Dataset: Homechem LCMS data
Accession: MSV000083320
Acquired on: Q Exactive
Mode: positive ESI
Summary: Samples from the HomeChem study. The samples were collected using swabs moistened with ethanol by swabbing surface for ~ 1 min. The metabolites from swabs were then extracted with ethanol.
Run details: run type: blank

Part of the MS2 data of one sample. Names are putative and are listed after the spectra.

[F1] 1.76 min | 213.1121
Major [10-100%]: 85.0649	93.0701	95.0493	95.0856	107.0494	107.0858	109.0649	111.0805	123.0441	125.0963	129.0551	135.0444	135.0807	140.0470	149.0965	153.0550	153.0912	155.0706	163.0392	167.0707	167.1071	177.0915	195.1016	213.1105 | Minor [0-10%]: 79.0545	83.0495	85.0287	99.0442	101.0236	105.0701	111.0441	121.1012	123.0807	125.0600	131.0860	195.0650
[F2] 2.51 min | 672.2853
Major [10-100%]: 85.0286 [C4H5O2+]	129.0546 [C6H9O3+]	137.0599 [C8H9O2+]	149.0600 [C9H9O2+]	151.0755 [C9H11O2+]	163.0755 [C10H11O2+]	175.0754 [C11H11O2+]	189.0911 [C12H13O2+]	207.1024 [C12H15O3+]	271.0967 [C16H15O4+]	273.1128 [C16H17O4+]	299.1280 [C18H19O4+]	317.1389 [C18H21O5+] | Minor [0-10%]: 131.0495 [C9H7O+]	161.0599 [C10H9O2+]	187.0748 [C12H11O2+]	253.0864 [C16H13O3+]	253.1222 [C17H17O2+]	285.1130 [C17H17O4+]	297.1128 [C18H17O4+]	311.1262	329.1393 [C19H21O5+]	335.1280 [C21H19O4+]	341.1375 [C20H21O5+]	353.1380 [C21H21O5+]	383.1494	409.1657
[F3] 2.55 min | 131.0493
Major [10-100%]: 103.0544 [C8H7+ (loss of CO)]	131.0493 [C9H7O+ (precursor)] | Minor [0-10%]: 91.0544	95.0493	116.0622
[F4] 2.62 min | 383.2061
Major [10-100%]: 365.1950 [C18H30NaO6+ (loss of H2O)]	383.2059 [C18H32NaO7+ (precursor)] | Minor [0-10%]: 81.0705 [C6H9+]	85.0651 [C5H9O+]	93.0702 [C7H9+]	95.0494 [C6H7O+]	97.0648 [C6H9O+]	99.0442 [C5H7O2+]	107.0856 [C8H11+]	109.0650 [C7H9O+]	119.0857 [C9H11+]	123.0807	125.0967	135.0805	139.0755 [C8H11O2+]	153.0910 [C9H13O2+]	167.0688 [C7H12NaO3+]	181.0841 [C8H14NaO3+]	211.0947 [C9H16NaO4+]	225.1111 [C10H18NaO4+]	227.0891 [C9H16NaO5+]	251.1261 [C12H20NaO4+]	265.1433 [C15H21O4+]	267.1222	277.1438 [C16H21O4+]	283.1520 [C13H24NaO5+]	293.1735 [C15H26NaO4+ (loss of C3H6O3)]	295.1540 [C16H23O5+ (loss of C2H9NaO2)]	307.1529	325.1628 [C15H26NaO6+ (loss of C3H6O)]	329.1737	337.1084	347.1848	353.1939 [C17H30NaO6+ (loss of CH2O)]	365.1564	365.2447
[F5] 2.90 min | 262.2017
Major [10-100%]: 99.0441 [C5H7O2+]	99.0804 [C6H11O+]	109.1013 [C8H13+]	121.1014	123.0805	127.0754 [C7H11O2+]	127.1118 [C8H15O+]	133.1013	149.1328 [C11H17+]	151.1119 [C10H15O+]	169.1220 [C10H17O2+ (loss of C3H11NO2)]	173.1327 [C13H17+ (loss of H11NO4)]	191.1430 [C13H19O+ (loss of H9NO3)]	209.1538 [C13H21O2+ (loss of 2 H2O + NH3)]	227.1644 [C13H23O3+ (loss of H2O + NH3)] | Minor [0-10%]: 81.0701 [C6H9+]	85.0647 [C5H9O+]	93.0700 [C7H9+]	95.0855 [C7H11+]	107.0857 [C8H11+]	123.1163 [C9H15+]	125.0962	131.0856 [C10H11+]	167.1424 [C11H19O+ (loss of C2H9NO3)]
[F6] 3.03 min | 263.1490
Major [10-100%]: 113.0598 [C6H9O2+]	125.0963 | Minor [0-10%]: 95.0492 [C6H7O+]	97.1013 [C7H13+]	99.0442 [C5H7O2+]	107.0858 [C8H11+]	109.0647 [C7H9O+]	119.0855 [C9H11+]	123.0804	135.0807	145.1014	159.0805 [C11H11O+]	161.0966 [C11H13O+]	175.1118	189.1124 [C9H17O4+ (loss of C3H6O2)]	203.1064	227.1281 [C12H19O4+ (loss of 2 H2O)]
[F7] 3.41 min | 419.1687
Major [10-100%]: 93.0700 [C7H9+]	95.0493 [C6H7O+]	107.0855 [C8H11+]	109.0649 [C7H9O+]	123.0441 [C7H7O2+]	123.0802	125.0959	131.0858 [C10H11+]	137.0598 [C8H9O2+]	151.0394 [C8H7O3+]	159.0807 [C11H11O+]	167.0708 [C9H11O3+]	171.0804 [C12H11O+]	181.0498 [C9H9O4+]	183.0654 [C9H11O4+]	187.0755 [C12H11O2+]	191.0702 [C11H11O3+]	199.0753 [C13H11O2+]	203.0705 [C12H11O3+]	205.0861 [C12H13O3+]	216.0788 [C13H12O3+•]	217.0862 [C13H13O3+]	218.0939 [C13H14O3+•]	219.1018 [C13H15O3+]	231.1019 [C14H15O3+]	277.0862	305.0822 [C19H13O4+]	337.1069 [C20H17O5+ (loss of C2H10O3)]	369.1339 [C21H21O6+ (loss of CH6O2)]	401.1592 [C22H25O7+ (loss of H2O)] | Minor [0-10%]: 99.0441 [C5H7O2+]	149.0964	151.0755 [C9H11O2+]	170.0728	173.0598 [C11H9O2+]	177.0549 [C10H9O3+]
[F8] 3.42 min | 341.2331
Major [10-100%]: 81.0701 [C6H9+]	85.0651 [C5H9O+]	93.0699 [C7H9+]	95.0492 [C6H7O+]	95.0856 [C7H11+]	97.0647 [C6H9O+]	99.0443 [C5H7O2+]	105.0700 [C8H9+]	107.0856 [C8H11+]	109.0649 [C7H9O+]	109.1013 [C8H13+]	111.0805 [C7H11O+]	119.0856 [C9H11+]	123.0805	125.0963	127.1118 [C8H15O+]	133.1014	135.0806	137.0598 [C8H9O2+]	149.0962	153.0912 [C9H13O2+]	155.1067 [C9H15O2+]	161.0602 [C10H9O2+]	175.0755 [C11H11O2+]	187.0754 [C12H11O2+]	251.1064	305.2115 [C19H29O3+ (loss of 2 H2O)]	323.1845 | Minor [0-10%]: 83.0493 [C5H7O+]	127.0755 [C7H11O2+]	137.0963 [C9H13O+]	151.0762 [C9H11O2+]	151.1123 [C10H15O+]	165.0909 [C10H13O2+]	219.0810	323.2245
[F9] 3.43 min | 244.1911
Major [10-100%]: 95.0856 [C7H11+]	107.0856 [C8H11+]	109.1013 [C8H13+]	125.0963	133.1013	143.1068 [C8H15O2+]	151.1121 [C10H15O+ (loss of C3H11NO2)]	173.1328 [C13H17+ (loss of H9NO3)]	191.1433 [C13H19O+ (loss of 2 H2O + NH3)]	208.1416	209.1538 [C13H21O2+ (loss of H2O + NH3)] | Minor [0-10%]: 81.0700 [C6H9+]	83.0491 [C5H7O+]	85.0649 [C5H9O+]	86.0603	90.0551	97.1013 [C7H13+]	105.0701 [C8H9+]	109.0645 [C7H9O+]	111.0804 [C7H11O+]	112.0840	119.0856 [C9H11+]	127.0756 [C7H11O2+]	131.0859 [C10H11+]	149.0962	149.1326 [C11H17+ (loss of C2H9NO3)]	156.1386 [C9H18NO+ (loss of C4H8O2)]	190.1308	226.1510	226.1797 [C13H24NO2+ (loss of H2O)]
[F10] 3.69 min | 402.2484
Major [10-100%]: 81.0702 [C6H9+]	83.0495 [C5H7O+]	85.0649 [C5H9O+]	93.0700 [C7H9+]	95.0491 [C6H7O+]	95.0857 [C7H11+]	97.0649 [C6H9O+]	99.0442 [C5H7O2+]	99.0807 [C6H11O+]	101.0597 [C5H9O2+]	105.0700 [C8H9+]	107.0857 [C8H11+]	109.0649 [C7H9O+]	119.0855 [C9H11+]	121.1012	123.0805	125.0603 [C7H9O2+]	125.0960	127.0756 [C7H11O2+]	131.0855 [C10H11+]	135.0806	137.0963 [C9H13O+]	141.0912 [C8H13O2+]	149.0962	155.1067 [C9H15O2+]	163.1116 [C11H15O+]	165.0910 [C10H13O2+]	167.0704 [C9H11O3+]	167.1075 [C10H15O2+]	168.0740	183.1019 [C10H15O3+]	331.1135	331.1909 [C20H27O4+ (loss of H9NO3)]	349.2009 [C20H29O5+ (loss of 2 H2O + NH3)]	367.2117 [C20H31O6+ (loss of H2O + NH3)]	384.1524
[F11] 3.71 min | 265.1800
Major [10-100%]: 79.0545 [C6H7+]	81.0702 [C6H9+]	93.0700 [C7H9+]	95.0492 [C6H7O+]	95.0856 [C7H11+]	97.0649 [C6H9O+]	99.0442 [C5H7O2+]	105.0701 [C8H9+]	107.0856 [C8H11+]	109.0649 [C7H9O+]	109.1014 [C8H13+]	119.0858 [C9H11+]	121.0649 [C8H9O+]	121.1014	123.0805	131.0856 [C10H11+]	133.1013	135.0805	135.1169 [C10H15+]	137.0962 [C9H13O+]	143.0857 [C11H11+]	145.1013	147.0806 [C10H11O+]	149.0963	159.0805	159.1170 [C12H15+]	161.0963 [C11H13O+]	163.1120 [C11H15O+]	177.1275 [C12H17O+ (loss of C4H8O2)]	187.1121 [C13H15O+ (loss of C3H10O2)]	205.1225 [C13H17O2+ (loss of C3H8O)]	207.1017 [C12H15O3+ (loss of C4H10)]	229.1589 [C16H21O+ (loss of 2 H2O)]	247.1331	247.1695 [C16H23O2+ (loss of H2O)]	265.1801 [C16H25O3+ (precursor)]
[F12] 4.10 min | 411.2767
Major [10-100%]: 81.0701 [C6H9+]	83.0493 [C5H7O+]	85.0650 [C5H9O+]	93.0700 [C7H9+]	95.0493 [C6H7O+]	95.0857 [C7H11+]	97.0649 [C6H9O+]	97.1012 [C7H13+]	99.0441 [C5H7O2+]	99.0804 [C6H11O+]	105.0700 [C8H9+]	107.0856 [C8H11+]	109.0650 [C7H9O+]	109.1013 [C8H13+]	111.0806 [C7H11O+]	119.0857 [C9H11+]	121.1012	123.0806	125.0963	127.0754 [C7H11O2+]	127.1118 [C8H15O+]	131.0856 [C10H11+]	133.1012	135.0806	137.0965 [C9H13O+]	143.1068 [C8H15O2+]	145.1012	147.1169	149.0963	151.1120 [C10H15O+]	153.0913 [C9H13O2+]	159.1173 [C12H15+]	163.1120 [C11H15O+]	165.0910 [C10H13O2+]	171.1172 [C13H15+]	173.1328 [C13H17+]
[F13] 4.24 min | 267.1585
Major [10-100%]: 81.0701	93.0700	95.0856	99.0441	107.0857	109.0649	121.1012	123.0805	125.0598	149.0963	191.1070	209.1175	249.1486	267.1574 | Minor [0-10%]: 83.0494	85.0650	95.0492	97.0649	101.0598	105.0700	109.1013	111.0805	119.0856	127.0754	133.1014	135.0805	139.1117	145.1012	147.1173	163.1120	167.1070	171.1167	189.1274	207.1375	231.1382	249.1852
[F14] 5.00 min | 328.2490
Major [10-100%]: 79.0545 [C6H7+]	81.0702 [C6H9+]	83.0494 [C5H7O+]	83.0856 [C6H11+]	85.0651 [C5H9O+]	91.0544 [C7H7+]	93.0701 [C7H9+]	95.0494 [C6H7O+]	95.0857 [C7H11+]	97.1014 [C7H13+]	99.0441 [C5H7O2+]	105.0700 [C8H9+]	107.0856 [C8H11+]	109.1015 [C8H13+]	111.0807 [C7H11O+]	119.0858 [C9H11+]	121.1012	123.0803	125.0596 [C7H9O2+]	125.0960	131.0855 [C10H11+]	133.1014	137.0961 [C9H13O+]	143.1069 [C8H15O2+]	145.1012	147.1170	155.1070 [C9H15O2+]	159.1167 [C12H15+]	165.0916 [C10H13O2+]	173.1175 [C9H17O3+]	183.1020 [C10H15O3+]	275.2019 [C18H27O2+ (loss of 2 H2O + NH3)] | Minor [0-10%]: 97.0650 [C6H9O+]	135.1173 [C10H15+]	149.0969	173.1324 [C13H17+]
[F15] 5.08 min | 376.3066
Major [10-100%]: 81.0702 [C6H9+]	83.0859 [C6H11+]	93.0700 [C7H9+]	95.0857 [C7H11+]	97.1014 [C7H13+]	107.0857 [C8H11+]	109.1014 [C8H13+]	119.0860 [C9H11+]	121.1014	125.0962	135.1170 [C10H15+]	137.0963 [C9H13O+]	149.1329 [C11H17+]	151.1121 [C10H15O+]	155.1069 [C9H15O2+]	173.1176 [C9H17O3+]	201.1488 [C11H21O3+]	217.1433 [C11H21O4+]	277.2168 [C18H29O2+ (loss of C2H13NO3)] | Minor [0-10%]: 79.0545 [C6H7+]	85.0649 [C5H9O+]	91.0543 [C7H7+]	95.0492 [C6H7O+]	99.0807 [C6H11O+]	111.0805 [C7H11O+]	123.0808	133.1009	135.0804	147.1170	153.0916 [C9H13O2+]	161.1320 [C12H17+]	163.1119 [C11H15O+]	169.1591 [C11H21O+]	195.1376 [C12H19O2+]	259.2057 [C18H27O+]	323.2580 [C20H35O3+ (loss of 2 H2O + NH3)]
[F16] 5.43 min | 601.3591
Major [10-100%]: 79.0545 [C6H7+]	81.0700 [C6H9+]	83.0859 [C6H11+]	91.0544 [C7H7+]	93.0699 [C7H9+]	95.0858 [C7H11+]	97.1013 [C7H13+]	105.0704 [C8H9+]	107.0856 [C8H11+]	109.0652 [C7H9O+]	109.1012 [C8H13+]	111.0808 [C7H11O+]	123.0812	125.0963	133.1012	137.0967 [C9H13O+]	149.0967	151.1119 [C10H15O+]	153.0916 [C9H13O2+]	159.1174 [C12H15+]	163.1131	169.1235	189.1126 [C9H17O4+]	227.1279 [C12H19O4+]	253.1437 [C14H21O4+]	271.1559	369.2273 [C20H33O6+]	387.2410	395.2452 [C22H35O6+]	413.2572	423.2422	441.2546	485.2882 [C29H41O6+]	543.3342	565.3343	583.3519
[F17] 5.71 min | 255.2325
Major [10-100%]: 79.0544 [C6H7+]	81.0701 [C6H9+]	83.0493 [C5H7O+]	83.0858 [C6H11+]	85.0650 [C5H9O+]	85.1013 [C6H13+]	93.0700 [C7H9+]	95.0856 [C7H11+]	97.0650 [C6H9O+]	97.1013 [C7H13+]	99.0805 [C6H11O+]	107.0856 [C8H11+]	109.1013 [C8H13+]	111.0805 [C7H11O+]	111.1171 [C8H15+]	115.0756 [C6H11O2+]	121.1013	123.1172 [C9H15+]	125.0962	135.1169 [C10H15+]	137.1328 [C10H17+]	139.1118 [C9H15O+]	149.1327	153.1277 [C10H17O+]	163.1482	167.1431 [C11H19O+ (loss of C5H12O)]	177.1640 [C13H21+ (loss of C3H10O2)]	219.2111 [C16H27+ (loss of 2 H2O)]	237.1849	237.2216 [C16H29O+ (loss of H2O)] | Minor [0-10%]: 101.0601 [C5H9O2+]	109.0652 [C7H9O+]	119.0859 [C9H11+]	123.0804	133.1012	181.1588 [C12H21O+ (loss of C4H10O)]
[F18] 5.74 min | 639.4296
Major [10-100%]: 81.0701 [C6H9+]	83.0855 [C6H11+]	93.0699 [C7H9+]	95.0492 [C6H7O+]	95.0856 [C7H11+]	97.1014 [C7H13+]	105.0699 [C8H9+]	107.0857 [C8H11+]	109.0648 [C7H9O+]	109.1014 [C8H13+]	119.0856 [C9H11+]	121.1013	123.0806	123.1168 [C9H15+]	125.0961	131.0856 [C10H11+]	133.1013	135.0802	135.1168 [C10H15+]	137.0963 [C9H13O+]	137.1324 [C10H17+]	145.1015	147.1170	149.0960	149.1325 [C11H17+]	151.1118 [C10H15O+]	157.1013 [C12H13+]	159.1172 [C12H15+]	171.1171 [C13H15+]	175.0757 [C11H11O2+]	175.1486 [C13H19+]	193.1590 [C13H21O+]	257.1537 [C17H21O2+]	415.3007 [C30H39O+]	433.3130	621.4185 [C39H57O6+ (loss of H2O)]

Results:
F1 (213.1121): Unknown.
F2 (672.2853): Ion C31H46NO15+, likely [M+NH4]+ of C31H42O15; structure open. Likely class: 2-arylbenzofuran flavonoids. Confidence 0.92.
F3 (131.0493): The ion is C9H7O+.
F4 (383.2061): Ion C18H32NaO7+, likely [M+Na]+ of C18H32O7; structure open.
F5 (262.2017): Ion C13H28NO4+, likely [M+NH4]+ of C13H24O4; structure open.
Candidates for C13H24O4 [M+NH4]+, with the chance of each: CC(=O)CCC(O)C1(C)CCC(C(C)(C)O)O1 0.11 | none of these 0.89
F6 (263.1490): Ion C12H23O6+, likely [M+H]+ of C12H22O6; structure open.
F7 (419.1687): Ion C22H27O8+, likely [M+H]+ of C22H26O8; structure open. Confidence 0.93.
Candidates for C22H26O8 [M+H]+, with the chance of each: syringaresinol, COc1cc(C2OCC3C(c4cc(OC)c(O)c(OC)c4)OCC23)cc(OC)c1O 0.30 | COc1cc2c(c(OC)c1O)C1c3c(cc(OC)c(O)c3OC)OCC(C2)C1CO 0.08 | COc1cc2c(c(OC)c1O)OCC1Cc3cc(OC)c(O)c(OC)c3C2C1CO 0.04 | none of these 0.58
F8 (341.2331): The ion is best explained as C19H33O5+.
F9 (244.1911): Ion C13H26NO3+, likely [M+NH4]+ of C13H22O3; structure open.
F10 (402.2484): Ion C20H36NO7+, likely [M+NH4]+ of C20H32O7; structure open. Confidence 0.96.
F11 (265.1800): The ion is C16H25O3+. Confidence 1.00.
F12 (411.2767): Ion formula probably C23H39O6+. Another ion of the same compound would help confirm this.
F13 (267.1585): No annotation.
F14 (328.2490): The ion is C18H34NO4+.
F15 (376.3066): Ion C20H42NO5+, likely [M+NH4]+ of C20H38O5; structure open.
F16 (601.3591): Formula C31H52O11 ([M+H]+), rings plus double bonds: 6. No structure assigned.
F17 (255.2325): The ion is C16H31O2+. Likely class: Fatty Acyls.
F18 (639.4296): Formula C39H58O7 ([M+H]+), rings plus double bonds: 11. No structure assigned.
